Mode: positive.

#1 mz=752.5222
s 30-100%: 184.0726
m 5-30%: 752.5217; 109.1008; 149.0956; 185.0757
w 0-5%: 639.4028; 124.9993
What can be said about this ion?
Level 3: PC 34:5 | C42H74NO8P | [M+H]+. Sum composition; the individual chains are not resolved. It comes off at 1014 s.
Assigned peaks: 752.5217 = C42H75NO8P+ precursor; 184.0726 = C5H15NO4P+; 149.0956 = C10H13O+; 109.1008 = C8H13+

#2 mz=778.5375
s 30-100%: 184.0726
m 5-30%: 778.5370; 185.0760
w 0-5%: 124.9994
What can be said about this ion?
PC 36:6, C44H76NO8P, [M+H]+; phosphatidylcholine by its class-specific fragments. It comes off at 1047 s.
Assigned peaks: 778.5370 = C44H77NO8P+ precursor; 184.0726 = C5H15NO4P+

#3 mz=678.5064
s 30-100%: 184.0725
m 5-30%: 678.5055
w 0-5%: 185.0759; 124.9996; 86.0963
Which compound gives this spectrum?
Likely formula C36H72NO8P ([M+H]+, ion C36H73NO8P+). Likely class: Glycerophospholipids. (p = 1.00). It comes off at 1052 s.
Assigned peaks: 678.5055 = C36H73NO8P+ precursor; 184.0725 = C5H15NO4P+; 124.9996 = C2H6O4P+

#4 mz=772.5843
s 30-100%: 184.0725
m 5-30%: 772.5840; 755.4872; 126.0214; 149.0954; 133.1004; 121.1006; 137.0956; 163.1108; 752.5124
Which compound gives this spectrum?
Composition C43H83NO8P+; not identified further. Likely class: Glycerophospholipids. (p = 1.00). It comes off at 941 s.
Assigned peaks: 772.5840 = C43H83NO8P+ precursor; 184.0725 = C5H15NO4P+; 163.1108 = C11H15O+; 149.0954 = C10H13O+; 137.0956 = C9H13O+; 133.1004 = C10H13+; 121.1006 = C9H13+

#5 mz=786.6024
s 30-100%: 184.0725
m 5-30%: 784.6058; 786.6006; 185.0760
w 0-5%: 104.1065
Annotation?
Composition C44H85NO8P+; not identified further. Likely class: Glycerophospholipids. (p = 1.00). It comes off at 1055 s.
Assigned peaks: 786.6006 = C44H85NO8P+ precursor; 184.0725 = C5H15NO4P+

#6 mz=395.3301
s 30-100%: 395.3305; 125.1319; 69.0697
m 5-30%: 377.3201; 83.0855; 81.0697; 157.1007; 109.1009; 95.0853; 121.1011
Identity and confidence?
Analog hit: Ergosterol | CC(C)C(C)C=CC(C)C1CCC2C3=CC=C4CC(O)CCC4(C)C3CCC21C | [M+H]+ | delta -2.0157 | -H2. That gives C28H42O ([M+H]+). Most simply two fewer hydrogens (one more ring or double bond), position undetermined. The scaffold is a hypothesis. It comes off at 966 s.
Assigned peaks: 395.3305 = C28H43O+ precursor; 377.3201 = C28H41+ (loss of H2O); 157.1007 = C12H13+; 125.1319 = C9H17+; 121.1011 = C9H13+; 109.1009 = C8H13+; 95.0853 = C7H11+; 83.0855 = C6H11+; 81.0697 = C6H9+; 69.0697 = C5H9+

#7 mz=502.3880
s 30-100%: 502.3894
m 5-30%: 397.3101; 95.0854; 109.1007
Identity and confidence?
Composition C31H52NO4+; not identified further. (p = 0.93). It comes off at 951 s.
Assigned peaks: 502.3894 = C31H52NO4+ precursor; 397.3101 = C27H41O2+ (loss of C4H11NO2); 109.1007 = C8H13+; 95.0854 = C7H11+

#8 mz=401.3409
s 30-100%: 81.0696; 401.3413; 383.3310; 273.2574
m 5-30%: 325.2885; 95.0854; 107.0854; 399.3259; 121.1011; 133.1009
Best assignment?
Likely formula C27H44O2 ([M+H]+, ion C27H45O2+). (p = 0.85). It comes off at 933 s.
Chance of each structure for C27H44O2 [M+H]+: 7-Oxocholesterol, CC(C)CCCC(C)C1CCC2C3C(=O)C=C4CC(O)CCC4(C)C3CCC12C 30%; alfacalcidol, C=C1C(=CC=C2CCCC3(C)C2CCC3C(C)CCCC(C)C)CC(O)CC1O 8%; CC(C)CCCC(C)C1CCC2C(CC=O)C(C3(C)CCC=CC3=O)CCC12C 7%; CC(C)CCCC(C)C1CCC2C3C(C=O)=C4CC(O)CCC4(C)C3CCC12C 6%; something else 49%
Assigned peaks: 401.3413 = C27H45O2+ precursor; 383.3310 = C27H43O+ (loss of H2O); 325.2885 = C24H37+ (loss of C3H8O2); 273.2574 = C20H33+ (loss of C7H12O2); 133.1009 = C10H13+; 121.1011 = C9H13+; 107.0854 = C8H11+; 95.0854 = C7H11+; 81.0696 = C6H9+

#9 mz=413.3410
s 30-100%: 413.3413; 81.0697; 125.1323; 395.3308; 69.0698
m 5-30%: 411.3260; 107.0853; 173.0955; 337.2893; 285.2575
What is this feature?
Likely formula C28H44O2 ([M+H]+, ion C28H45O2+). (p = 0.77). It comes off at 932 s.
Chance of each structure for C28H44O2 [M+H]+: 1alpha-hydroxyvitamin D2, C=C1C(=CC=C2CCCC3(C)C2CCC3C(C)C=CC(C)C(C)C)CC(O)CC1O 17%; something else 83%
Assigned peaks: 413.3413 = C28H45O2+ precursor; 395.3308 = C28H43O+ (loss of H2O); 337.2893 = C25H37+ (loss of C3H8O2); 285.2575 = C21H33+ (loss of C7H12O2); 173.0955 = C12H13O+; 125.1323 = C9H17+; 107.0853 = C8H11+; 81.0697 = C6H9+; 69.0698 = C5H9+

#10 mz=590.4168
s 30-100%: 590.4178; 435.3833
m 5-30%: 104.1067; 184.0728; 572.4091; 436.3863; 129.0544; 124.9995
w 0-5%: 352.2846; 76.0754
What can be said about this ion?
[M+H]+ of LPC 23:2, C31H60NO7P (rule-based lipid annotation). It comes off at 927 s.
Assigned peaks: 590.4178 = C31H61NO7P+ precursor; 435.3833 = C28H51O3+ (loss of C3H10NO4P); 352.2846 = C21H38NO3+; 184.0728 = C5H15NO4P+; 129.0544 = C6H9O3+; 124.9995 = C2H6O4P+; 104.1067 = C5H14NO+; 76.0754 = C3H10NO+

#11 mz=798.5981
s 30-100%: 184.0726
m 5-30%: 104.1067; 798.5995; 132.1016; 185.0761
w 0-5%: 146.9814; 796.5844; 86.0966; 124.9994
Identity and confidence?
Tentative composition C45H85NO8P+. It comes off at 1046 s.
Assigned peaks: 798.5995 = C45H85NO8P+ precursor; 184.0726 = C5H15NO4P+; 132.1016 = C6H14NO2+; 104.1067 = C5H14NO+

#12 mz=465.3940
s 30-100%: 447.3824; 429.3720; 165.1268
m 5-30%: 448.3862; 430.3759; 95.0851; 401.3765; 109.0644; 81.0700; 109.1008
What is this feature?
Composition C29H53O4+; not identified further. (p = 0.95). It comes off at 1009 s.
Assigned peaks: 447.3824 = C29H51O3+ (loss of H2O); 429.3720 = C29H49O2+ (loss of 2 H2O); 401.3765 = C28H49O+ (loss of CH2O2 + H2O); 165.1268 = C11H17O+; 109.1008 = C8H13+; 109.0644 = C7H9O+; 95.0851 = C7H11+; 81.0700 = C6H9+

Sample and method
Sample origin: Dendrilla (sponge)
This injection: extract: dichloromethane-methanol (1:1); setting: Solomon Islands; material: frozen sponge tissue; method: C18 reversed phase, positive ESI, Bruker ImpactII Qq-TOF
Dataset: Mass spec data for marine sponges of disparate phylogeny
